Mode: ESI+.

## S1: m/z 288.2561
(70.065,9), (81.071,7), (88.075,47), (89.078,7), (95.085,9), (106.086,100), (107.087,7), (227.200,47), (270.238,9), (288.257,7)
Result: Level 3: C16H33NO3 | [M+H]+ | Lauryl diethanolamide or isomer | CCCCCCCCCCCC(=O)N(CCO)CCO Branching and double-bond position are not determined by this spectrum. Compound class: Lipids and lipid-like molecules > Fatty Acyls. RT = 8.2 min.
Fragment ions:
  m/z 70.065 C4H8N+
  m/z 81.071 C6H9+
  m/z 88.075 C4H10NO+
  m/z 95.085 C7H11+
  m/z 106.086 C4H12NO2+
  m/z 227.200 C14H27O2+ loss of C2H7NO

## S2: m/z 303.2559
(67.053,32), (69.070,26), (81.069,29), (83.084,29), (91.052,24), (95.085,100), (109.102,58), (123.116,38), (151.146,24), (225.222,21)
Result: Ion C17H35O4+, likely [M+H]+ of C17H34O4; structure open. RT = 9.6 min.
Fragment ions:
  m/z 67.053 C5H7+
  m/z 69.070 C5H9+
  m/z 81.069 C6H9+
  m/z 83.084 C6H11+
  m/z 95.085 C7H11+
  m/z 109.102 C8H13+
  m/z 123.116 C9H15+
  m/z 225.222 C15H29O+ loss of C2H6O3

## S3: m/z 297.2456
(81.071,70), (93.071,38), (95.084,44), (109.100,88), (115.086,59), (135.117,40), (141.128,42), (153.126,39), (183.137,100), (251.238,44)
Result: Composition C18H33O3+; not identified further. RT = 9.5 min.
Fragment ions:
  m/z 81.071 C6H9+
  m/z 93.071 C7H9+
  m/z 95.084 C7H11+
  m/z 109.100 C8H13+
  m/z 135.117 C10H15+
  m/z 141.128 C9H17O+
  m/z 153.126 C10H17O+
  m/z 183.137 C11H19O2+

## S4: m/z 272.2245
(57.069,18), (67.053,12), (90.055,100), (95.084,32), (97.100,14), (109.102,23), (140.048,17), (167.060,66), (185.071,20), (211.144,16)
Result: Composition C15H30NO3+; not identified further. RT = 8.1 min.
Fragment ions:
  m/z 57.069 C4H9+
  m/z 67.053 C5H7+
  m/z 90.055 C3H8NO2+
  m/z 95.084 C7H11+
  m/z 97.100 C7H13+
  m/z 109.102 C8H13+
Possible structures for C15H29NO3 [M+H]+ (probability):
  2-(dodecanoylamino)propanoic acid, CCCCCCCCCCCC(=O)NC(C)C(=O)O: 0.10
  N-Dodecanoyl-N-methylglycine, CCCCCCCCCCCC(=O)N(C)CC(=O)O: 0.03
  something else: 0.87

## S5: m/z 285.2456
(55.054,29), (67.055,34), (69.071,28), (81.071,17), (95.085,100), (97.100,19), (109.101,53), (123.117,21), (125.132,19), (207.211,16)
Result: Composition C17H33O3+; not identified further. RT = 9.5 min.
Fragment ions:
  m/z 55.054 C4H7+
  m/z 67.055 C5H7+
  m/z 81.071 C6H9+
  m/z 95.085 C7H11+
  m/z 109.101 C8H13+
  m/z 123.117 C9H15+
  m/z 125.132 C9H17+
  m/z 207.211 C15H27+ loss of C2H6O3

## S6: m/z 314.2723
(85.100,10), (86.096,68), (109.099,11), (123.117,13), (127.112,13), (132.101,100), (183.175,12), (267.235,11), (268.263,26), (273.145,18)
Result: Ion C18H36NO3+, likely [M+H]+ of C18H35NO3; structure open. Likely class: Carboxylic acids and derivatives. RT = 9.4 min.
Fragment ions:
  m/z 85.100 C6H13+
  m/z 86.096 C5H12N+
  m/z 123.117 C9H15+
  m/z 127.112 C8H15O+
  m/z 132.101 C6H14NO2+
  m/z 183.175 C12H23O+
  m/z 268.263 C17H34NO+ loss of CH2O2
Possible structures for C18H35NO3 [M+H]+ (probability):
  2-(dodecanoylamino)-4-methylpentanoic acid, CCCCCCCCCCCC(=O)NC(CC(C)C)C(=O)O: 0.07
  2-(dodecanoylamino)-3-methylpentanoic acid, CCCCCCCCCCCC(=O)NC(C(=O)O)C(C)CC: 0.03
  something else: 0.90

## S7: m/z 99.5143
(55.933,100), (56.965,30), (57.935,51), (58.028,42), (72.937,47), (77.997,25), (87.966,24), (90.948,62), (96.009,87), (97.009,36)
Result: Unassigned. RT = 9.4 min

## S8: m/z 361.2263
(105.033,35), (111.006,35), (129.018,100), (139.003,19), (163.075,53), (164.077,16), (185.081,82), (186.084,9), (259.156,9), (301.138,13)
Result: [M+H]+ of C18H32O7: Tributyl citrate, CCCCOC(=O)CC(O)(CC(=O)OCCCC)C(=O)OCCCC, or an isomer much like it. Likely class: Carboxylic acids and derivatives. RT = 8.9 min.
Fragment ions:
  m/z 105.033 C7H5O+
  m/z 129.018 C5H5O4+
  m/z 163.075 C10H11O2+
  m/z 185.081 C9H13O4+
Possible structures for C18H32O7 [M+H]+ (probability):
  Tributyl citrate, CCCCOC(=O)CC(O)(CC(=O)OCCCC)C(=O)OCCCC: 0.38
  dibutyl 2-(1-butylperoxyethenyl)-2-hydroxybutanedioate, C=C(OOCCCC)C(O)(CC(=O)OCCCC)C(=O)OCCCC: 0.10
  tris(2-methylpropyl) 2-hydroxypropane-1,2,3-tricarboxylate, CC(C)COC(=O)CC(O)(CC(=O)OCC(C)C)C(=O)OCC(C)C: 0.07
  something else: 0.45

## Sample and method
Acquired on: Xevo G2 Q-Tof
Study design: Saprobic Stachybotrys fungi isolated from semi-arid regions of Brazil were cultured with different additives, likely to induce spirolactam/spirolactone metabolites. Each treatment has a matching blank (medium) sample.
Run type: medium control
Dataset: Stachybotrys at
Keywords: spirolactans
Repository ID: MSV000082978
